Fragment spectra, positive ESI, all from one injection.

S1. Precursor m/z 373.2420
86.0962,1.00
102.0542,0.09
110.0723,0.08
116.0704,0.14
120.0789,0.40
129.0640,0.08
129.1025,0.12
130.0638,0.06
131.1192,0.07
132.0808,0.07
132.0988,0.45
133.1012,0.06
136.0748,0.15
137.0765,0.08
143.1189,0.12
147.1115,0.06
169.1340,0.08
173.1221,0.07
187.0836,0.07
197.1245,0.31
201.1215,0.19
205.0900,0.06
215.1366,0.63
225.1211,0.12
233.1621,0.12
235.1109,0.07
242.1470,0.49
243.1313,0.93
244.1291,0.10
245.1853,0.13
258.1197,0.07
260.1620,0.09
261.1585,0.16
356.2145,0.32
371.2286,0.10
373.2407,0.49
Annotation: Peaks explained: 356.2145 C17H30N3O5+, 243.1313 C11H19N2O4+, 242.1470 C11H20N3O3+, 215.1366 C10H19N2O3+, 120.0789 C8H10N+, 86.0962 C5H12N+. C17H33N4O5+; most likely C17H32N4O5 as [M+H]+. No structure assigned. RT 2.7 min.

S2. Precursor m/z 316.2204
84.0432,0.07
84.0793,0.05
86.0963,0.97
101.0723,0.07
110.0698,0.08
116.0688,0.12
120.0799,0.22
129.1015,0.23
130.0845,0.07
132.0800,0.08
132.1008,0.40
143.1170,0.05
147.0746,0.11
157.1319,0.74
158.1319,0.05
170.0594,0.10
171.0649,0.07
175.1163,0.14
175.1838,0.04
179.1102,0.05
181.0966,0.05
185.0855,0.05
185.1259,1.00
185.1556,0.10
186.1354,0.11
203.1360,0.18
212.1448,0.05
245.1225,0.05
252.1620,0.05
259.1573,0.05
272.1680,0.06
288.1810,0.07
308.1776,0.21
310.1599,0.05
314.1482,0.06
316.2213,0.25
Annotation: Peaks explained: 185.1259 C9H17N2O2+, 157.1319 C8H17N2O+, 132.1008 C6H14NO2+, 86.0963 C5H12N+. C15H30N3O4+; most likely C15H29N3O4 as [M+H]+. No structure assigned. RT 2.7 min.

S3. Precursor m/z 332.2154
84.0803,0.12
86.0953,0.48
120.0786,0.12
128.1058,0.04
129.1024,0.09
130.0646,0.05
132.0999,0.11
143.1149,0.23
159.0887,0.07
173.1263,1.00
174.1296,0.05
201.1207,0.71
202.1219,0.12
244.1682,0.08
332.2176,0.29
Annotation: C15H30N3O5+; most likely C15H29N3O5 as [M+H]+. No structure assigned. Class: Carboxylic acids and derivatives. RT 2.7 min.
Possible structures for C15H29N3O5 [M+H]+ (probability): Ser-Leu-Leu, CC(C)CC(NC(=O)C(CC(C)C)NC(=O)C(N)CO)C(=O)O 0.23 | Ser-Leu-Ile, CCC(C)C(NC(=O)C(CC(C)C)NC(=O)C(N)CO)C(=O)O 0.09 | Ser-Ile-Leu, CCC(C)C(NC(=O)C(N)CO)C(=O)NC(CC(C)C)C(=O)O 0.07 | Ser-Ile-Ile, CCC(C)C(NC(=O)C(NC(=O)C(N)CO)C(C)CC)C(=O)O 0.05 | none of these 0.56

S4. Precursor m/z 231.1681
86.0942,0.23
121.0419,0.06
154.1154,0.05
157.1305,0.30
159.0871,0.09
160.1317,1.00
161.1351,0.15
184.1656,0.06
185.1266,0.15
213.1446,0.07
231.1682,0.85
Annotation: Peaks explained: 160.1317 C8H18NO2+, 157.1305 C8H17N2O+, 86.0942 C5H12N+. C11H23N2O3+; most likely C11H22N2O3 as [M+H]+. No structure assigned. Class: Carboxylic acids and derivatives. RT 2.7 min.
Possible structures for C11H22N2O3 [M+H]+ (probability): CCOC(=O)C(CC(C)C)NC(=O)C(C)N 0.30 | ethyl 2-[[(2S)-2-aminopropanoyl]amino]-3-methylpentanoate, CCOC(=O)C(NC(=O)C(C)N)C(C)CC 0.15 | none of these 0.55

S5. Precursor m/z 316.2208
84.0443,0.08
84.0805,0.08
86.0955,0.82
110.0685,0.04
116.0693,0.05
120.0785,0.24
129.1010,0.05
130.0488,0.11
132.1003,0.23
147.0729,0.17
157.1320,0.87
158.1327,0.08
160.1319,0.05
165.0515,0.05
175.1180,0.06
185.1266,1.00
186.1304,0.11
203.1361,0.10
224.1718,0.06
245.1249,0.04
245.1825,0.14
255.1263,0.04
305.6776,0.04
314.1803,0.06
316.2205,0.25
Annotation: Main product ions: 185.1266 C9H17N2O2+, 157.1320 C8H17N2O+, 120.0785 C8H10N+, 86.0955 C5H12N+. C15H30N3O4+; most likely C15H29N3O4 as [M+H]+. No structure assigned. RT 2.7 min.

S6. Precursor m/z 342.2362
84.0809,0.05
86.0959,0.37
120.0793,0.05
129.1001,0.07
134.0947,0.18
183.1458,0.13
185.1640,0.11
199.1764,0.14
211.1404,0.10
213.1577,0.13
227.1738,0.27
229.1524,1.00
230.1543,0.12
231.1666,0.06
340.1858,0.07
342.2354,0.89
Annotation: Assigned ions: 229.1524 C11H21N2O3+, 86.0959 C5H12N+. [M+H]+ of C17H31N3O4: diprotin A, CCC(C)C(N)C(=O)N1CCCC1C(=O)NC(C(=O)O)C(C)CC, or an isomer much like it. Class: Carboxylic acids and derivatives. RT 2.8 min.
Possible structures for C17H31N3O4 [M+H]+ (probability): diprotin A, CCC(C)C(N)C(=O)N1CCCC1C(=O)NC(C(=O)O)C(C)CC 0.31 | Leu-Pro-Ile, CCC(C)C(NC(=O)C1CCCN1C(=O)C(N)CC(C)C)C(=O)O 0.06 | Ile-Pro-Leu, CCC(C)C(N)C(=O)N1CCCC1C(=O)NC(CC(C)C)C(=O)O 0.04 | Leu-Pro-Leu, CC(C)CC(N)C(=O)N1CCCC1C(=O)NC(CC(C)C)C(=O)O 0.03 | none of these 0.56

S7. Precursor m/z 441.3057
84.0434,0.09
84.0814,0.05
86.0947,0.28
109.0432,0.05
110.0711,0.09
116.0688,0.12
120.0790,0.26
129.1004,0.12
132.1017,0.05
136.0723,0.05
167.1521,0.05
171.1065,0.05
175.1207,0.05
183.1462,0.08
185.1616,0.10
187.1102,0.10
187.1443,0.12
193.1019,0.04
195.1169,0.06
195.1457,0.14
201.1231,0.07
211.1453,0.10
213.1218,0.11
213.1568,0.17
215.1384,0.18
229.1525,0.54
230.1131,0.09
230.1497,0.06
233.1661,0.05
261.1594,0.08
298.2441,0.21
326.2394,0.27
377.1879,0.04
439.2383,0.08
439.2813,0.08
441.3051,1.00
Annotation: C22H41N4O5+; most likely C22H40N4O5 as [M+H]+. No structure assigned. RT 2.8 min.

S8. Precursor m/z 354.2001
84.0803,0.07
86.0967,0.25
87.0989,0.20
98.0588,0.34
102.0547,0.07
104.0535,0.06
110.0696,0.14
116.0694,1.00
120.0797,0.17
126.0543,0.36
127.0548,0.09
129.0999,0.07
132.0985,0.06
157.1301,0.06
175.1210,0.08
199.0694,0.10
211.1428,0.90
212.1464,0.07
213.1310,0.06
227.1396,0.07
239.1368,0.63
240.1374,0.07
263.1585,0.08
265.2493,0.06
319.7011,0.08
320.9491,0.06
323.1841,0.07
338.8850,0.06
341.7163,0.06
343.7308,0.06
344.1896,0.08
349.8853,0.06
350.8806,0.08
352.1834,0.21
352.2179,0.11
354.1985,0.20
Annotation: Fragment formulas: 239.1368 C12H19N2O3+, 211.1428 C11H19N2O2+, 126.0543 C6H8NO2+, 116.0694 C5H10NO2+. C17H28N3O5+; most likely C17H27N3O5 as [M+H]+. No structure assigned. RT 2.9 min.
Possible structures for C17H27N3O5 [M+H]+ (probability): CCC(C)C(NC(=O)C1CCCN1C=O)C(=O)N1CCCC1C(=O)O (in silico) 0.12 | CC(C)CC(NC(=O)C1CCCN1C=O)C(=O)N1CCCC1C(=O)O (in silico) 0.06 | none of these 0.82

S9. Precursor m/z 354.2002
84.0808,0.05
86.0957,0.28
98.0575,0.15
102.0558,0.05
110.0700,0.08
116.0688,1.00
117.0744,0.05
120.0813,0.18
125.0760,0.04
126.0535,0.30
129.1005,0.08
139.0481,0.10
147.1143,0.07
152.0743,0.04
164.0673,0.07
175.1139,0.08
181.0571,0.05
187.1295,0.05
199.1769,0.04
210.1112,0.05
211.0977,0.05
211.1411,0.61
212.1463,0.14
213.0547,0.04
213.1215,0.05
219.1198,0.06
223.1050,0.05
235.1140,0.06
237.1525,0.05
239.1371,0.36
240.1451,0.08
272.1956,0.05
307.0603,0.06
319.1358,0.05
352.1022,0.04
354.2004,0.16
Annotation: Fragment formulas: 239.1371 C12H19N2O3+, 211.1411 C11H19N2O2+, 116.0688 C5H10NO2+. C17H28N3O5+; most likely C17H27N3O5 as [M+H]+. No structure assigned. RT 2.9 min.
Possible structures for C17H27N3O5 [M+H]+ (probability): CCC(C)C(NC(=O)C1CCCN1C=O)C(=O)N1CCCC1C(=O)O (in silico) 0.12 | CC(C)CC(NC(=O)C1CCCN1C=O)C(=O)N1CCCC1C(=O)O (in silico) 0.06 | none of these 0.82

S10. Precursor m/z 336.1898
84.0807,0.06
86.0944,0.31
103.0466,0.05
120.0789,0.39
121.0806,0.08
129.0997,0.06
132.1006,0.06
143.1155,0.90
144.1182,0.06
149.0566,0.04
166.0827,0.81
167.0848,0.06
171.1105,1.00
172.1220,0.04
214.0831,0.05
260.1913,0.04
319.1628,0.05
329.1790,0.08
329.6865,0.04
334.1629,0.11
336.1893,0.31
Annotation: Peaks explained: 171.1105 C8H15N2O2+, 143.1155 C7H15N2O+, 132.1006 C6H14NO2+, 120.0789 C8H10N+, 86.0944 C5H12N+, 84.0807 C5H10N+. C17H26N3O4+; most likely C17H25N3O4 as [M+H]+. No structure assigned. RT 3.0 min.
Possible structures for C17H25N3O4 [M+H]+ (probability): Gly-Leu-Phe, CC(C)CC(NC(=O)CN)C(=O)NC(Cc1ccccc1)C(=O)O 0.20 | Leu-Gly-Phe, CC(C)CC(N)C(=O)NCC(=O)NC(Cc1ccccc1)C(=O)O 0.05 | Val-Ala-Phe, CC(NC(=O)C(N)C(C)C)C(=O)NC(Cc1ccccc1)C(=O)O 0.04 | none of these 0.71

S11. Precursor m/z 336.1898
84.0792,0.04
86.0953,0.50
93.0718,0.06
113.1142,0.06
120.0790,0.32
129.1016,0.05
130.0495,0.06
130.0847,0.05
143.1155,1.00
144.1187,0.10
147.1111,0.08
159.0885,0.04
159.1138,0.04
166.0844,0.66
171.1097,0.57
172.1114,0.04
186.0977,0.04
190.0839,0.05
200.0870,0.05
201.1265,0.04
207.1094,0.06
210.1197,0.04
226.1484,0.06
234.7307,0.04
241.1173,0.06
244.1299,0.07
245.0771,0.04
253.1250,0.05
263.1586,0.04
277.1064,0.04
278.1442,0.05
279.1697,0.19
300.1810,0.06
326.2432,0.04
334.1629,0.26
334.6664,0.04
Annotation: Peaks explained: 166.0844 C9H12NO2+, 143.1155 C7H15N2O+. C17H26N3O4+; most likely C17H25N3O4 as [M+H]+. No structure assigned. RT 3.0 min.
Possible structures for C17H25N3O4 [M+H]+ (probability): Gly-Leu-Phe, CC(C)CC(NC(=O)CN)C(=O)NC(Cc1ccccc1)C(=O)O 0.30 | Gly-Ile-Phe, CCC(C)C(NC(=O)CN)C(=O)NC(Cc1ccccc1)C(=O)O 0.07 | none of these 0.63

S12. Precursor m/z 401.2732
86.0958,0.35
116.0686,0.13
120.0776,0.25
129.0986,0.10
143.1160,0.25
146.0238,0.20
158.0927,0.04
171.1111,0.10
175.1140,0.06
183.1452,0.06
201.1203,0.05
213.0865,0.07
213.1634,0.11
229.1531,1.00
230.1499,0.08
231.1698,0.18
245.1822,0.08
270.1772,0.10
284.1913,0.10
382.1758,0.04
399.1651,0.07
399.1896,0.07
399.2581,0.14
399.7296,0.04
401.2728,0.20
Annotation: C19H37N4O5+; most likely C19H36N4O5 as [M+H]+. No structure assigned. RT 3.0 min.

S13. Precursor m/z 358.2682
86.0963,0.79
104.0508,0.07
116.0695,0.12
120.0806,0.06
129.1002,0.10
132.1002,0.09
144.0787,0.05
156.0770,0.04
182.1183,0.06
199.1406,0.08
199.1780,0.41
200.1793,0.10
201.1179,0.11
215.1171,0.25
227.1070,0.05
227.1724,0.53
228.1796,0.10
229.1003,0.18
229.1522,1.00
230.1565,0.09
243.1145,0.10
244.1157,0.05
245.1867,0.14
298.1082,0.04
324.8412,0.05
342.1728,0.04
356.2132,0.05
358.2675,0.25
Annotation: Main product ions: 245.1867 C17H25O+, 229.1522 C11H21N2O3+, 227.1724 C12H23N2O2+, 199.1780 C11H23N2O+, 116.0695 C5H10NO2+, 86.0963 C5H12N+. C18H36N3O4+; most likely C18H35N3O4 as [M+H]+. No structure assigned. RT 3.0 min.

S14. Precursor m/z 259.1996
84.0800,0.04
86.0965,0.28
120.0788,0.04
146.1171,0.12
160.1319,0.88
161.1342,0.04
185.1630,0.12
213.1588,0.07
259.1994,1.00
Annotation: Fragment formulas: 160.1319 C8H18NO2+, 146.1171 C7H16NO2+, 86.0965 C5H12N+. C13H27N2O3+; most likely C13H26N2O3 as [M+H]+. No structure assigned. RT 3.1 min.

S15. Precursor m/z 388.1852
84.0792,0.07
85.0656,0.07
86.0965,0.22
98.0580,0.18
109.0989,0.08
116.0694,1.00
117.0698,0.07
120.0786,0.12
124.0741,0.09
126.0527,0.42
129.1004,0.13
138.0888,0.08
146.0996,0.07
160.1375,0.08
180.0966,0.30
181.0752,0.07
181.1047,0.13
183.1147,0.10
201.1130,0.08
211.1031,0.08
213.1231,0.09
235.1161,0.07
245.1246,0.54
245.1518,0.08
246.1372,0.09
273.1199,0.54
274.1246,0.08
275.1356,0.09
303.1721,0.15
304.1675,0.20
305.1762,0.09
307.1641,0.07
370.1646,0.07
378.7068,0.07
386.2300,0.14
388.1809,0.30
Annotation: Fragment formulas: 273.1199 C15H17N2O3+, 245.1246 C14H17N2O2+, 116.0694 C5H10NO2+. C20H26N3O5+; most likely C20H25N3O5 as [M+H]+. No structure assigned. RT 3.2 min.
Possible structures for C20H25N3O5 [M+H]+ (probability): O=CN1CCCC1C(=O)NC(Cc1ccccc1)C(=O)N1CCCC1C(=O)O (in silico) 0.20 | none of these 0.80

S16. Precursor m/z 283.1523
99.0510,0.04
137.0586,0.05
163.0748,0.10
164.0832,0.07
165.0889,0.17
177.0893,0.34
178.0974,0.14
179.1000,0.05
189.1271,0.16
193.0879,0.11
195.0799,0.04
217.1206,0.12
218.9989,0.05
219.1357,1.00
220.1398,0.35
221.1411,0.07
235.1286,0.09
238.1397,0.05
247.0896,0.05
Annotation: Main product ions: 219.1357 C14H19O2+, 217.1206 C14H17O2+, 189.1271 C13H17O+, 177.0893 C11H13O2+, 165.0889 C10H13O2+, 163.0748 C10H11O2+. C15H23O5+; most likely C15H22O5 as [M+H]+. No structure assigned. RT 3.3 min.

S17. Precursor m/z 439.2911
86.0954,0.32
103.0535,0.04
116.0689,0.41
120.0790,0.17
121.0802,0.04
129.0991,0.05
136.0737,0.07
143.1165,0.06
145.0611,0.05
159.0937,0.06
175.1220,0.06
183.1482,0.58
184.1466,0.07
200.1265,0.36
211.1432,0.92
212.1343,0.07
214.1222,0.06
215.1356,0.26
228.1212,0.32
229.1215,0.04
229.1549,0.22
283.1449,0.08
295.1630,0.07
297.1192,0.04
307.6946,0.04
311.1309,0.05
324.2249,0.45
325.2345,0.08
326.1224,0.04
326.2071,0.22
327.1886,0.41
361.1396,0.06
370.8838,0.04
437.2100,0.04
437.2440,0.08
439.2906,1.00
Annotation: Fragment formulas: 324.2249 C17H30N3O3+, 211.1432 C11H19N2O2+, 183.1482 C10H19N2O+, 116.0689 C5H10NO2+. C22H39N4O5+; most likely C22H38N4O5 as [M+H]+. No structure assigned. RT 3.3 min.
Possible structures for C22H38N4O5 [M+H]+ (probability): CCC(C)C(N)C(=O)N1CCCC1C(=O)NC(CC(C)C)C(=O)N1CCCC1C(=O)O (in silico) 0.05 | CC(C)CC(N)C(=O)N1CCCC1C(=O)NC(CC(C)C)C(=O)N1CCCC1C(=O)O (in silico) 0.04 | CCC(C)C(NC(=O)C1CCCN1C(=O)C(N)CC(C)C)C(=O)N1CCCC1C(=O)O (in silico) 0.03 | none of these 0.88

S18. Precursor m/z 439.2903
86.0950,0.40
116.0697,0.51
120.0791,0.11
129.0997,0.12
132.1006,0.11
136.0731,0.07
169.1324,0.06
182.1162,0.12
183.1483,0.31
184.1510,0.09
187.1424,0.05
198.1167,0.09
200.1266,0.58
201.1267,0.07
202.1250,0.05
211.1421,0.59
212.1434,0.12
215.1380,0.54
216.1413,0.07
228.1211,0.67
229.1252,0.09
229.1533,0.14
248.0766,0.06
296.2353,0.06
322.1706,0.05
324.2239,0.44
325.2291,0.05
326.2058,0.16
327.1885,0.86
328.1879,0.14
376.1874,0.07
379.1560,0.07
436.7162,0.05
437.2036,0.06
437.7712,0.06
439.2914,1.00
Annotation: Fragments: 327.1885 C16H27N2O5+, 228.1211 C11H18NO4+, 211.1421 C11H19N2O2+. C22H39N4O5+; most likely C22H38N4O5 as [M+H]+. No structure assigned. RT 3.4 min.

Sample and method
Species: Mus musculus
MS platform: maXis
Preparation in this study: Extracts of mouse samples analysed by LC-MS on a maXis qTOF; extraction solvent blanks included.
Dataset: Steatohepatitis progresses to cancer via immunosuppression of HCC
Tags: HCC, NAFLD, NASH
